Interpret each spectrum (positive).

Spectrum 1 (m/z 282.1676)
* 105.0727:48.4
* 107.0499:49.4 C7H7O+ loss of C8H17NO3
* 107.0861:59.0 C8H11+ loss of C7H13NO4
* 109.0634:42.0 C7H9O+ loss of C8H15NO3
* 119.0853:53.9 C9H11+ loss of C6H13NO4
* 129.0689:57.7 C10H9+ loss of C5H15NO4
* 131.0863:51.6 C10H11+ loss of C5H13NO4
* 143.0864:47.1 C11H11+ loss of C4H13NO4
* 145.0652:44.6 C10H9O+ loss of C5H15NO3
* 145.1015:58.3 C11H13+ loss of C4H11NO4
* 159.1186:100.0 C12H15+ loss of C3H9NO4
* 163.1119:49.4 C11H15O+ loss of C4H9NO3
* 168.0941:42.9
* 177.1275:44.6 C12H17O+ loss of C3H7NO3
Interpretation: Ion formula C15H24NO4+; adduct and structure open. RT = 235 s

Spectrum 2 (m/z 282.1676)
* 105.0686:45.8 C8H9+ loss of C7H15NO4
* 107.0859:78.3 C8H11+ loss of C7H13NO4
* 117.0695:54.2 C9H9+ loss of C6H15NO4
* 119.0875:87.5 C9H11+ loss of C6H13NO4
* 131.0841:73.9 C10H11+ loss of C5H13NO4
* 145.0733:39.0
* 159.1169:100.0 C12H15+ loss of C3H9NO4
* 163.1111:39.8 C11H15O+ loss of C4H9NO3
* 173.1341:43.8 C13H17+ loss of C2H7NO4
* 177.0891:37.7
* 177.1277:48.2 C12H17O+ loss of C3H7NO3
* 183.1161:47.4 C14H15+ loss of CH9NO4
* 187.1116:46.6 C13H15O+ loss of C2H9NO3
* 229.1233:48.2 C15H17O2+ loss of 2 H2O + NH3
Interpretation: Ion formula C15H24NO4+; adduct and structure open. RT = 236 s

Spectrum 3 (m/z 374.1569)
* 99.0445:8.1 C5H7O2+
* 114.0560:14.0 C5H8NO2+
* 126.0909:20.5 C7H12NO+
* 128.0711:100.0 C6H10NO2+
* 142.0879:87.5 C7H12NO2+
* 143.0891:12.5
* 159.0808:17.3 C11H11O+
* 161.0966:10.7 C11H13O+
* 176.0846:10.2
* 189.0922:29.6 C12H13O2+ loss of C8H11NO4
* 204.0734:8.1
* 205.0862:11.5 C12H13O3+ loss of C8H11NO3
* 217.0867:54.1 C13H13O3+ loss of C7H11NO3
* 374.1614:15.0 C20H24NO6+ (precursor)
Interpretation: Ion formula C20H24NO6+; adduct and structure open. Class: Coumarins and derivatives. RT = 259 s

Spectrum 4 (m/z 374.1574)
* 99.0457:10.3 C5H7O2+
* 112.0764:11.3 C6H10NO+
* 114.0552:12.4 C5H8NO2+
* 126.0918:23.5 C7H12NO+
* 128.0716:93.4 C6H10NO2+
* 130.0864:15.1 C6H12NO2+
* 142.0877:100.0 C7H12NO2+
* 143.0902:12.1
* 159.0812:18.4 C11H11O+
* 189.0921:20.3 C12H13O2+ loss of C8H11NO4
* 205.0861:10.9 C12H13O3+ loss of C8H11NO3
* 217.0876:56.8 C13H13O3+ loss of C7H11NO3
* 218.0892:10.2
* 374.1618:11.1 C20H24NO6+ (precursor)
Interpretation: Ion formula C20H24NO6+; adduct and structure open. Class: Coumarins and derivatives. RT = 263 s

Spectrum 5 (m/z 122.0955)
* 106.0396:31.6
* 106.0654:81.6 C7H8N+ loss of CH4
* 107.0729:96.5
* 108.0432:21.9
* 108.0826:31.6 C7H10N+ loss of CH2
* 122.0956:100.0 C8H12N+ (precursor)
Interpretation: Ion C8H12N+, likely [M+H]+ of C8H11N; structure open. RT = 497 s.
Candidates for C8H11N [M+H]+, with the chance of each: N,N-Dimethylaniline, CN(C)c1ccccc1: 0.28; 5-Ethyl-2-methylpyridine, CCc1ccc(C)nc1: 0.04; none of these: 0.68

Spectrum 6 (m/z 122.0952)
* 103.9613:27.7
* 106.0658:100.0 C7H8N+ loss of CH4
* 107.0744:51.8
Interpretation: Ion C8H12N+, likely [M+H]+ of C8H11N; structure open. RT = 539 s.
Candidates for C8H11N [M+H]+, with the chance of each: N,N-Dimethylaniline, CN(C)c1ccccc1: 0.35; 2,4,6-Trimethylpyridine, Cc1cc(C)nc(C)c1: 0.11; none of these: 0.54

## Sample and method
MS platform: maXis
Material: natural product library compound MLS001140964
Method: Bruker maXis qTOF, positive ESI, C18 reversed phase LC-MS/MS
Run type: standard
Dataset: NIH Natural Products Library
